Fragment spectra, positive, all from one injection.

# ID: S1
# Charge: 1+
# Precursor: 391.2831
105.0682	478 [C8H9+]
119.0836	361 [C9H11+]
133.1003	717 [C10H13+]
145.0992	587 [C11H13+]
147.1154	478 [C11H15+]
159.1170	604
161.1296	367
199.1455	422 [C15H19+ loss of C9H20O4]
213.1615	999 [C16H21+ loss of C8H18O4]
355.2599	990 [C24H35O2+ loss of 2 H2O]
C24H39O4+; most likely C24H38O4 as [M+H]+. No structure assigned. (p = 0.78). Retention time: 325 s.
Possible structures (probability): CC(CCC(=O)O)C1CCC2C3CC(=O)C4CC(O)CCC4(C)C3CCC12C as [M+H]+, p=0.16; 3beta,7beta-Dihydroxychol-5-en-24-oic Acid, CC(CCC(=O)O)C1CCC2C3C(O)C=C4CC(O)CCC4(C)C3CCC12C as [M+H]+, p=0.06; Muricholic acid, CC(CCC(=O)O)C1CCC2C3C(O)C(O)C4CC(O)CCC4(C)C3CCC12C as [M+H-H2O]+, p=0.04; 12alpha-hydroxy-3-oxo-5beta-cholan-24-oate, CC(CCC(=O)O)C1CCC2C3CCC4CC(=O)CCC4(C)C3CC(O)C12C as [M+H]+, p=0.04; none of these, p=0.70

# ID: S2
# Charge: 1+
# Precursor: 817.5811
337.2501	38
355.2603	999 [C24H35O2+]
356.2634	267
357.2666	34
373.2709	881 [C24H37O3+]
374.2742	236
375.2775	34
391.2810	37
817.5743	25 [C48H81O10+ precursor]
The ion is C48H81O10+. Likely class: Steroids and steroid derivatives. (p = 1.00). Retention time: 326 s.

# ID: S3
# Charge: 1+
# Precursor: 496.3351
104.1064	200 [C5H14NO+]
113.0614	83
124.9977	110 [C2H6O4P+]
136.0429	46
139.1087	46
165.0510	56
184.0720	999 [C5H15NO4P+]
185.0798	84 [C9H13O4+]
253.1042	54
478.3229	111 [C24H49NO6P+ loss of H2O]
Lipid: LPC 16:0 (C24H50NO7P, [M+H]+). Retention time: 400 s.

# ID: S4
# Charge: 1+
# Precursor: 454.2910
81.0690	118 [C6H9+]
95.0814	143
98.9808	165
111.0767	85
123.0426	100 [C7H7O2+]
149.0979	78
209.1518	83 [C13H21O2+]
282.2775	340 [C18H36NO+ loss of C3H9O6P]
313.2705	999 [C19H37O3+ loss of C2H8NO4P]
314.2733	121
[M+H]+ of LPE 16:0, C21H44NO7P (rule-based lipid annotation). Retention time: 398 s.

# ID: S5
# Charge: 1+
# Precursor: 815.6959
123.0415	124
181.0791	51
184.0713	999 [C5H15NO4P+]
185.0724	144
208.0027	61
253.1044	37
397.1790	40
512.2482	44
552.5304	50 [C35H70NO3+]
553.5500	64
Fragments are those of a sphingomyelin. Mass fits SM 42:1;O2, C47H95N2O6P, as [M+H]+. Retention time: 548 s.

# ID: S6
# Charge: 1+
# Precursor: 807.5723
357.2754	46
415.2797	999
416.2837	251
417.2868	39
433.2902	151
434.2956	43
The ion is C48H80NaO8+. Likely class: Steroids and steroid derivatives. (p = 0.97). Retention time: 375 s.

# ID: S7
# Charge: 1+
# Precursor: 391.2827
107.0834	255 [C8H11+]
145.0989	999 [C11H13+]
147.1143	305
149.1293	315
159.1132	318
199.1452	412 [C15H19+ loss of C9H20O4]
201.1617	441 [C15H21+ loss of C9H18O4]
213.1591	333
309.2550	883 [C23H33+ loss of CH6O4]
355.2601	330 [C24H35O2+ loss of 2 H2O]
[M+H]+, C24H38O4, CC(CCC(=O)O)C1CCC2C3CCC4CC(O)CCC4(C)C3CC(=O)C12C, 12-Ketolithocholic acid [level 2]. Belongs to Lipids and lipid-like molecules / Steroids and steroid derivatives. Retention time: 358 s.

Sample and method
Organism: Mus musculus
Acquired on: maXis
Study design: Fecal cultures were incubated with microbially conjugated bile acids (amino acid conjugates of Gly, Ile, Leu, Phe, Tyr) at three concentrations. Blanks, extraction blanks, no-sample wells and unexposed fecal samples serve as controls.
Preparation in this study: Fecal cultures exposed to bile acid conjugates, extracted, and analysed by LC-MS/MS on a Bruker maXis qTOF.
This injection: dose: 5 uM; treatment: Phe-conjugated bile acid; method: LC-MS maXis; material: fecal culture
Project: Fecul Cultures with Microbially Conjugated Bile Acids
Keywords: Bile acid
